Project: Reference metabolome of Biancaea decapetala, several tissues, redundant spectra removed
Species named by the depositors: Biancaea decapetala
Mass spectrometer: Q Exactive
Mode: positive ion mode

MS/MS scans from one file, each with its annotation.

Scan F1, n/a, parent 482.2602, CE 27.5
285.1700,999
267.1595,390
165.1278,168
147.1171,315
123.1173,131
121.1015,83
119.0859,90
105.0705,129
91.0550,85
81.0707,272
C21H40NO11+; most likely C21H36O11 as [M+NH4]+. No structure assigned. Estimated probability 0.93.
Peak assignments: 285.1700: C15H25O5+ | 165.1278: C11H17O+ | 147.1171: C11H15+ | 123.1173: C9H15+ | 121.1015: C9H13+ | 119.0859: C9H11+ | 105.0705: C8H9+ | 91.0550: C7H7+ | 81.0707: C6H9+

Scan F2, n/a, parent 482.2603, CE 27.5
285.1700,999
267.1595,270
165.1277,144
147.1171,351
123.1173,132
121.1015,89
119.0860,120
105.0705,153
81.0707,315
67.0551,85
C21H40NO11+; most likely C21H36O11 as [M+NH4]+. No structure assigned. Estimated probability 0.93.
Peak assignments: 285.1700: C15H25O5+ | 165.1277: C11H17O+ | 147.1171: C11H15+ | 123.1173: C9H15+ | 121.1015: C9H13+ | 119.0860: C9H11+ | 105.0705: C8H9+ | 81.0707: C6H9+ | 67.0551: C5H7+

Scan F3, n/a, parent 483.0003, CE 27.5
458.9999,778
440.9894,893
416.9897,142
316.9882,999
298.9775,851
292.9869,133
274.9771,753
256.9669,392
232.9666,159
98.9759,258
Unassigned.

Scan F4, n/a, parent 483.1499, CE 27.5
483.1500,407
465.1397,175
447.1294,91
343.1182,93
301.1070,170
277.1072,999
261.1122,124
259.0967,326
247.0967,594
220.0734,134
C22H27O12+; most likely C22H26O12 as [M+H]+. No structure assigned. Class: Organooxygen compounds. Estimated probability 1.00.
Peak assignments: 483.1500: C22H27O12+ (precursor) | 465.1397: C22H25O11+ | 447.1294: C22H23O10+ | 343.1182: C19H19O6+ | 301.1070: C17H17O5+ | 277.1072: C15H17O5+ | 261.1122: C15H17O4+ | 259.0967: C15H15O4+ | 247.0967: C14H15O4+ | 220.0734: C12H12O4+•

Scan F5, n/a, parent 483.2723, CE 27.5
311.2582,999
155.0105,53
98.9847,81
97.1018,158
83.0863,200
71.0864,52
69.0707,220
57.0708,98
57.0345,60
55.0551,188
C22H44O9P+; most likely C22H43O9P as [M+H]+. No structure assigned. Estimated probability 0.98.
Peak assignments: 311.2582: C19H35O3+ | 155.0105: C3H8O5P+ | 98.9847: H4O4P+ | 97.1018: C7H13+ | 83.0863: C6H11+ | 71.0864: C5H11+ | 69.0707: C5H9+ | 57.0708: C4H9+ | 57.0345: C3H5O+ | 55.0551: C4H7+

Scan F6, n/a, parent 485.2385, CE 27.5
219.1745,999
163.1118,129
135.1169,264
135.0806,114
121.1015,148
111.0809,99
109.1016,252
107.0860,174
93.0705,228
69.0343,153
The ion is C24H37O10+. Class: Prenol lipids. Estimated probability 1.00.
Peak assignments: 219.1745: C15H23O+ | 163.1118: C11H15O+ | 135.1169: C10H15+ | 135.0806: C9H11O+ | 121.1015: C9H13+ | 111.0809: C7H11O+ | 109.1016: C8H13+ | 107.0860: C8H11+ | 93.0705: C7H9+ | 69.0343: C4H5O+

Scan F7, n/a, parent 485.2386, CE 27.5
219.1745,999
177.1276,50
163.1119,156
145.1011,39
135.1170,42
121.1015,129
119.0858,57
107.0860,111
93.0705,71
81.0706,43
The ion is C24H37O10+. Class: Prenol lipids. Estimated probability 1.00.
Peak assignments: 219.1745: C15H23O+ | 177.1276: C12H17O+ | 163.1119: C11H15O+ | 135.1170: C10H15+ | 121.1015: C9H13+ | 119.0858: C9H11+ | 107.0860: C8H11+ | 93.0705: C7H9+ | 81.0706: C6H9+

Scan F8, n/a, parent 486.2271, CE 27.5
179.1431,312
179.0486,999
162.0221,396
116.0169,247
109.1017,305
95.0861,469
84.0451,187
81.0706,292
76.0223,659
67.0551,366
C22H36N3O7S+; most likely C22H35N3O7S as [M+H]+. No structure assigned. Class: Carboxylic acids and derivatives. Estimated probability 0.90.
Candidates for C22H35N3O7S [M+H]+, with the chance of each: CCCCCCCC=CC=CC(=O)NC(CCC(=O)NC(CS)C(=O)NCC(=O)O)C(=O)O (in silico) 11% | CCCCCC=CC=CC(CC=O)SCC(NC(=O)CCC(N)C(=O)O)C(=O)NCC(=O)O (in silico) 3% | none of these 86%
Peak assignments: 179.1431: C12H19O+ | 162.0221: C5H8NO3S+ | 116.0169: C4H6NOS+ | 109.1017: C8H13+ | 95.0861: C7H11+ | 84.0451: C4H6NO+ | 81.0706: C6H9+ | 76.0223: C2H6NS+ | 67.0551: C5H7+

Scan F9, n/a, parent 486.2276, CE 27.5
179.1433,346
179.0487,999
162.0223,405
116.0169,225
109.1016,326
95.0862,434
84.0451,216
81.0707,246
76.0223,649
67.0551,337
C22H36N3O7S+; most likely C22H35N3O7S as [M+H]+. No structure assigned. Estimated probability 0.90.
Candidates for C22H35N3O7S [M+H]+, with the chance of each: CCCCCCCC=CC=CC(=O)NC(CCC(=O)NC(CS)C(=O)NCC(=O)O)C(=O)O (in silico) 11% | CCCCCC=CC=CC(CC=O)SCC(NC(=O)CCC(N)C(=O)O)C(=O)NCC(=O)O (in silico) 3% | none of these 86%
Peak assignments: 179.1433: C12H19O+ | 162.0223: C5H8NO3S+ | 116.0169: C4H6NOS+ | 109.1016: C8H13+ | 95.0862: C7H11+ | 84.0451: C4H6NO+ | 81.0707: C6H9+ | 76.0223: C2H6NS+ | 67.0551: C5H7+

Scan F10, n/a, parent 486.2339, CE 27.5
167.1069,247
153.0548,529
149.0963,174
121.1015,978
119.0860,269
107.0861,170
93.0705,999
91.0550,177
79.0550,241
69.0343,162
C23H36NO10+; most likely C23H32O10 as [M+NH4]+. No structure assigned. Estimated probability 0.99.
Peak assignments: 167.1069: C10H15O2+ | 153.0548: C8H9O3+ | 149.0963: C10H13O+ | 121.1015: C9H13+ | 119.0860: C9H11+ | 107.0861: C8H11+ | 93.0705: C7H9+ | 91.0550: C7H7+ | 79.0550: C6H7+ | 69.0343: C4H5O+

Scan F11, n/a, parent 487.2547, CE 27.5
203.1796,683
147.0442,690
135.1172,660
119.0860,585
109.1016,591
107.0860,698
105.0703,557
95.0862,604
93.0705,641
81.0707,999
The ion is C24H39O10+. Estimated probability 0.95.
Peak assignments: 203.1796: C15H23+ | 147.0442: C9H7O2+ | 135.1172: C10H15+ | 119.0860: C9H11+ | 109.1016: C8H13+ | 107.0860: C8H11+ | 105.0703: C8H9+ | 95.0862: C7H11+ | 93.0705: C7H9+ | 81.0707: C6H9+

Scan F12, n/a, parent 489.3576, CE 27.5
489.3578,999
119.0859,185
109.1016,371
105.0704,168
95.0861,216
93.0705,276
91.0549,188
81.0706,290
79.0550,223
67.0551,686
The ion is C30H49O5+. Estimated probability 1.00.
Peak assignments: 489.3578: C30H49O5+ (precursor) | 119.0859: C9H11+ | 109.1016: C8H13+ | 105.0704: C8H9+ | 95.0861: C7H11+ | 93.0705: C7H9+ | 91.0549: C7H7+ | 81.0706: C6H9+ | 79.0550: C6H7+ | 67.0551: C5H7+

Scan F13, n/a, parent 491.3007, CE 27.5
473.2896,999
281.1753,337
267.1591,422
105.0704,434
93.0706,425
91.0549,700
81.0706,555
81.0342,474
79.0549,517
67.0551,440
The ion is C28H43O7+. Estimated probability 0.93.
Peak assignments: 473.2896: C28H41O6+ | 281.1753: C16H25O4+ | 267.1591: C15H23O4+ | 105.0704: C8H9+ | 93.0706: C7H9+ | 91.0549: C7H7+ | 81.0706: C6H9+ | 81.0342: C5H5O+ | 79.0549: C6H7+ | 67.0551: C5H7+

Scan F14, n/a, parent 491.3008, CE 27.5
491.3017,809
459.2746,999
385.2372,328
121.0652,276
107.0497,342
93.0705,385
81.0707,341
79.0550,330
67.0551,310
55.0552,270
Tentative composition C28H43O7+. Estimated probability 0.56.
Peak assignments: 491.3017: C28H43O7+ (precursor) | 459.2746: C27H39O6+ | 385.2372: C24H33O4+ | 121.0652: C8H9O+ | 107.0497: C7H7O+ | 93.0705: C7H9+ | 81.0707: C6H9+ | 79.0550: C6H7+ | 67.0551: C5H7+ | 55.0552: C4H7+

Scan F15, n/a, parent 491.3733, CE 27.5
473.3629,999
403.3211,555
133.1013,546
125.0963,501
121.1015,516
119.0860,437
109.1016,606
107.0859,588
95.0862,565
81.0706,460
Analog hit: Panaxatriol | CC1(C)CCCC(C)(C2CCC3(C)C2C(O)CC2C4(C)CCC(O)C(C)(C)C4C(O)CC23C)O1 | [M+H-H2O]+ | delta +31.9898 | +O2. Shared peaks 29, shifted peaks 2. That gives C30H51O5+. The scaffold is a hypothesis.
Peak assignments: 473.3629: C30H49O4+ | 133.1013: C10H13+ | 121.1015: C9H13+ | 119.0860: C9H11+ | 109.1016: C8H13+ | 107.0859: C8H11+ | 95.0862: C7H11+ | 81.0706: C6H9+

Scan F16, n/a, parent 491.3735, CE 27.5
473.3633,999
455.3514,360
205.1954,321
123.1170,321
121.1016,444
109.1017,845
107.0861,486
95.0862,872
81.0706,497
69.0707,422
The ion is C30H51O5+. Estimated probability 1.00.
Peak assignments: 473.3633: C30H49O4+ | 455.3514: C30H47O3+ | 205.1954: C15H25+ | 123.1170: C9H15+ | 121.1016: C9H13+ | 109.1017: C8H13+ | 107.0861: C8H11+ | 95.0862: C7H11+ | 81.0706: C6H9+ | 69.0707: C5H9+

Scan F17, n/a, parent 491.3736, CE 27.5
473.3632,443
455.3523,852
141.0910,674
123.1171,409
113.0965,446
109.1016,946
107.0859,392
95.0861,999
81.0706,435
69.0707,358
The ion is C30H51O5+. Estimated probability 0.99.
Peak assignments: 473.3632: C30H49O4+ | 455.3523: C30H47O3+ | 141.0910: C8H13O2+ | 123.1171: C9H15+ | 113.0965: C7H13O+ | 109.1016: C8H13+ | 107.0859: C8H11+ | 95.0861: C7H11+ | 81.0706: C6H9+ | 69.0707: C5H9+

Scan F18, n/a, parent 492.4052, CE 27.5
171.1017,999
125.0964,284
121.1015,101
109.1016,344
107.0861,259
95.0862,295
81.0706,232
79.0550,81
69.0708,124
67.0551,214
C30H54NO4+; most likely C30H50O4 as [M+NH4]+. No structure assigned. Estimated probability 0.98.
Peak assignments: 171.1017: C9H15O3+ | 125.0964: C8H13O+ | 121.1015: C9H13+ | 109.1016: C8H13+ | 107.0861: C8H11+ | 95.0862: C7H11+ | 81.0706: C6H9+ | 79.0550: C6H7+ | 69.0708: C5H9+ | 67.0551: C5H7+

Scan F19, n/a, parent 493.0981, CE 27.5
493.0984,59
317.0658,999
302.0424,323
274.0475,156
C22H21O13+; most likely C22H20O13 as [M+H]+. No structure assigned. Class: Flavonoids. Estimated probability 1.00.
Peak assignments: 493.0984: C22H21O13+ (precursor) | 317.0658: C16H13O7+ | 302.0424: C15H10O7+• | 274.0475: C14H10O6+•

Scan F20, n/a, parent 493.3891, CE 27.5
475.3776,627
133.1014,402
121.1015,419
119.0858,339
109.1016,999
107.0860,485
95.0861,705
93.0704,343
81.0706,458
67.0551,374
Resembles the [M+H-H2O]+ spectrum of Panaxatriol (CC1(C)CCCC(C)(C2CCC3(C)C2C(O)CC2C4(C)CCC(O)C(C)(C)C4C(O)CC23C)O1, m/z 459.3833); the precursor differs by +H2O2. (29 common, 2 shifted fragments) Ion formula C30H53O5+. Most simply two hydroxyls across a double bond, position undetermined. Treat the relationship as a lead only.
Peak assignments: 475.3776: C30H51O4+ | 133.1014: C10H13+ | 121.1015: C9H13+ | 119.0858: C9H11+ | 109.1016: C8H13+ | 107.0860: C8H11+ | 95.0861: C7H11+ | 93.0704: C7H9+ | 81.0706: C6H9+ | 67.0551: C5H7+

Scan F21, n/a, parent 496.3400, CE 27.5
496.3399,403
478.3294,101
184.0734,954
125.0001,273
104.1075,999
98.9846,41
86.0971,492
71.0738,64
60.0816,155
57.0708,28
lysophosphatidylcholine; LPC 16:0; C24H50NO7P; [M+H]+.
Peak assignments: 496.3399: C24H51NO7P+ (precursor) | 478.3294: C24H49NO6P+ | 184.0734: C5H15NO4P+ | 125.0001: C2H6O4P+ | 104.1075: C5H14NO+ | 98.9846: H4O4P+ | 86.0971: C5H12N+ | 60.0816: C3H10N+

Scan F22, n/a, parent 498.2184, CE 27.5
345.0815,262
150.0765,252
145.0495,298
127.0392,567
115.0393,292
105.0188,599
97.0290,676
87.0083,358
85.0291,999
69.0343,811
The ion is C20H36NO13+. Estimated probability 1.00.
Peak assignments: 150.0765: C5H12NO4+ | 145.0495: C6H9O4+ | 127.0392: C6H7O3+ | 115.0393: C5H7O3+ | 105.0188: C3H5O4+ | 97.0290: C5H5O2+ | 87.0083: C3H3O3+ | 85.0291: C4H5O2+ | 69.0343: C4H5O+

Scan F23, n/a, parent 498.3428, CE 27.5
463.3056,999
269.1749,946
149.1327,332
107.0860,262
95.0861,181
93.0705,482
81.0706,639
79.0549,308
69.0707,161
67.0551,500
C27H48NO7+; most likely C27H44O7 as [M+NH4]+. No structure assigned. Estimated probability 0.98.
Peak assignments: 463.3056: C27H43O6+ | 269.1749: C15H25O4+ | 149.1327: C11H17+ | 107.0860: C8H11+ | 95.0861: C7H11+ | 93.0705: C7H9+ | 81.0706: C6H9+ | 79.0549: C6H7+ | 69.0707: C5H9+ | 67.0551: C5H7+

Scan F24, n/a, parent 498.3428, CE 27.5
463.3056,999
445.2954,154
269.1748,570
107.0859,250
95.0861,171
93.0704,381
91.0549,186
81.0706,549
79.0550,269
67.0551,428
C27H48NO7+; most likely C27H44O7 as [M+NH4]+. No structure assigned. Estimated probability 0.99.
Peak assignments: 463.3056: C27H43O6+ | 445.2954: C27H41O5+ | 269.1748: C15H25O4+ | 107.0859: C8H11+ | 95.0861: C7H11+ | 93.0704: C7H9+ | 91.0549: C7H7+ | 81.0706: C6H9+ | 79.0550: C6H7+ | 67.0551: C5H7+

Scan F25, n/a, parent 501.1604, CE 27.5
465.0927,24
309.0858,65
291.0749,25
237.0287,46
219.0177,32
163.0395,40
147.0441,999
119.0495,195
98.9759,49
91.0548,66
No annotation.

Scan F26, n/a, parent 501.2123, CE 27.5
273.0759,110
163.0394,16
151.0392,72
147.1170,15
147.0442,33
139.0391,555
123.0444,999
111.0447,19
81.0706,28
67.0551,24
The ion is C27H33O9+. Class: Flavonoids. Estimated probability 0.97.
Peak assignments: 273.0759: C15H13O5+ | 151.0392: C8H7O3+ | 139.0391: C7H7O3+ | 123.0444: C7H7O2+

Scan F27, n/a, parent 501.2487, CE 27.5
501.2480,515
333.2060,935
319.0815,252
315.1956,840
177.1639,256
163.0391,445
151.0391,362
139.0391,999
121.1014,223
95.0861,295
The ion is C28H37O8+. Estimated probability 0.96.
Peak assignments: 501.2480: C28H37O8+ (precursor) | 333.2060: C20H29O4+ | 319.0815: C16H15O7+ | 315.1956: C20H27O3+ | 177.1639: C13H21+ | 163.0391: C9H7O3+ | 151.0391: C8H7O3+ | 139.0391: C7H7O3+ | 121.1014: C9H13+ | 95.0861: C7H11+

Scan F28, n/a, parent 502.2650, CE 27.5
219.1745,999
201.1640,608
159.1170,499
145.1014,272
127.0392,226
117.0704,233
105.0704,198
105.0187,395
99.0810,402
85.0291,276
C24H40NO10+; most likely C24H36O10 as [M+NH4]+. No structure assigned. Class: Prenol lipids. Estimated probability 0.96.
Peak assignments: 219.1745: C15H23O+ | 201.1640: C15H21+ | 159.1170: C12H15+ | 145.1014: C11H13+ | 127.0392: C6H7O3+ | 117.0704: C9H9+ | 105.0704: C8H9+ | 105.0187: C3H5O4+ | 99.0810: C6H11O+ | 85.0291: C4H5O2+

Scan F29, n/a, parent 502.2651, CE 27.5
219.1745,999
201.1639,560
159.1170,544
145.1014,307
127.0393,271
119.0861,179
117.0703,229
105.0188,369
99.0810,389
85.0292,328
C24H40NO10+; most likely C24H36O10 as [M+NH4]+. No structure assigned. Class: Prenol lipids. Estimated probability 0.96.
Peak assignments: 219.1745: C15H23O+ | 201.1639: C15H21+ | 159.1170: C12H15+ | 145.1014: C11H13+ | 127.0393: C6H7O3+ | 119.0861: C9H11+ | 117.0703: C9H9+ | 105.0188: C3H5O4+ | 99.0810: C6H11O+ | 85.0292: C4H5O2+

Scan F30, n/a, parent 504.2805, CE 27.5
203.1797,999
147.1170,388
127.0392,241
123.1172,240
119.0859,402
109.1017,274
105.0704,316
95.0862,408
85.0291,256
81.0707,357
C24H42NO10+; most likely C24H38O10 as [M+NH4]+. No structure assigned. Class: Prenol lipids. Estimated probability 0.98.
Peak assignments: 203.1797: C15H23+ | 147.1170: C11H15+ | 127.0392: C6H7O3+ | 123.1172: C9H15+ | 119.0859: C9H11+ | 109.1017: C8H13+ | 105.0704: C8H9+ | 95.0862: C7H11+ | 85.0291: C4H5O2+ | 81.0707: C6H9+

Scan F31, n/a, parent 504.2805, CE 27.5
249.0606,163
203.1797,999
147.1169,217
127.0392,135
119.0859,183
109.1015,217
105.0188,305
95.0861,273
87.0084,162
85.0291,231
C24H42NO10+; most likely C24H38O10 as [M+NH4]+. No structure assigned. Class: Prenol lipids. Estimated probability 0.97.
Peak assignments: 249.0606: C9H13O8+ | 203.1797: C15H23+ | 147.1169: C11H15+ | 127.0392: C6H7O3+ | 119.0859: C9H11+ | 109.1015: C8H13+ | 105.0188: C3H5O4+ | 95.0861: C7H11+ | 87.0084: C3H3O3+ | 85.0291: C4H5O2+

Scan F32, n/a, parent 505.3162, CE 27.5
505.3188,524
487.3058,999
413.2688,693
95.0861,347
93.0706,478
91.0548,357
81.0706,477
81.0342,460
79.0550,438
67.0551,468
The ion is C29H45O7+. Estimated probability 0.99.
Peak assignments: 505.3188: C29H45O7+ (precursor) | 487.3058: C29H43O6+ | 413.2688: C26H37O4+ | 95.0861: C7H11+ | 93.0706: C7H9+ | 91.0548: C7H7+ | 81.0706: C6H9+ | 81.0342: C5H5O+ | 79.0550: C6H7+ | 67.0551: C5H7+

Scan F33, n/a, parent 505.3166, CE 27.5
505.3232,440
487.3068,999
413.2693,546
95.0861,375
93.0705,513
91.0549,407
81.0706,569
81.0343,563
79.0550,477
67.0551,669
The ion is C29H45O7+. Estimated probability 0.99.
Peak assignments: 487.3068: C29H43O6+ | 413.2693: C26H37O4+ | 95.0861: C7H11+ | 93.0705: C7H9+ | 91.0549: C7H7+ | 81.0706: C6H9+ | 81.0343: C5H5O+ | 79.0550: C6H7+ | 67.0551: C5H7+

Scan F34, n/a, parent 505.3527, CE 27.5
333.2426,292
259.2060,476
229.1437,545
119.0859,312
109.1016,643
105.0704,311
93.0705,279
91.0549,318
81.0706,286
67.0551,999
The ion is C30H49O6+. Estimated probability 0.99.
Peak assignments: 333.2426: C21H33O3+ | 259.2060: C18H27O+ | 229.1437: C12H21O4+ | 119.0859: C9H11+ | 109.1016: C8H13+ | 105.0704: C8H9+ | 93.0705: C7H9+ | 91.0549: C7H7+ | 81.0706: C6H9+ | 67.0551: C5H7+

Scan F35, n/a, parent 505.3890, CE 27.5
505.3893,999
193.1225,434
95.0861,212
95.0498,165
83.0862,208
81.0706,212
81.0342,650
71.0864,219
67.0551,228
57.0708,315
The ion is C31H53O5+. Estimated probability 0.97.
Peak assignments: 505.3893: C31H53O5+ (precursor) | 193.1225: C12H17O2+ | 95.0861: C7H11+ | 95.0498: C6H7O+ | 83.0862: C6H11+ | 81.0706: C6H9+ | 81.0342: C5H5O+ | 71.0864: C5H11+ | 67.0551: C5H7+ | 57.0708: C4H9+

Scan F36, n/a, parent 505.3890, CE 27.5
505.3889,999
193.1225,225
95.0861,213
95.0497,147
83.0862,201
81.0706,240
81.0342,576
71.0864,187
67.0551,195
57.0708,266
The ion is C31H53O5+. Estimated probability 0.97.
Peak assignments: 505.3889: C31H53O5+ (precursor) | 193.1225: C12H17O2+ | 95.0861: C7H11+ | 95.0497: C6H7O+ | 83.0862: C6H11+ | 81.0706: C6H9+ | 81.0342: C5H5O+ | 71.0864: C5H11+ | 67.0551: C5H7+ | 57.0708: C4H9+

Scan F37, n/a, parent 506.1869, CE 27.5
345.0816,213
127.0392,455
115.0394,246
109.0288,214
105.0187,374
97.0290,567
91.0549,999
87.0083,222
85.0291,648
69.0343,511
C21H32NO13+; most likely C21H28O13 as [M+NH4]+. No structure assigned. Estimated probability 0.99.
Peak assignments: 345.0816: C14H17O10+ | 127.0392: C6H7O3+ | 115.0394: C5H7O3+ | 109.0288: C6H5O2+ | 105.0187: C3H5O4+ | 97.0290: C5H5O2+ | 91.0549: C7H7+ | 87.0083: C3H3O3+ | 85.0291: C4H5O2+ | 69.0343: C4H5O+

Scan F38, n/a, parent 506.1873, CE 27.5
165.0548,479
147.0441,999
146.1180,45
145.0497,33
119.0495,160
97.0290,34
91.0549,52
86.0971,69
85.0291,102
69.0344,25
The ion is C21H32NO13+. Class: Cinnamic acids and derivatives. Estimated probability 1.00.
Peak assignments: 165.0548: C9H9O3+ | 147.0441: C9H7O2+ | 119.0495: C8H7O+ | 91.0549: C7H7+ | 85.0291: C4H5O2+
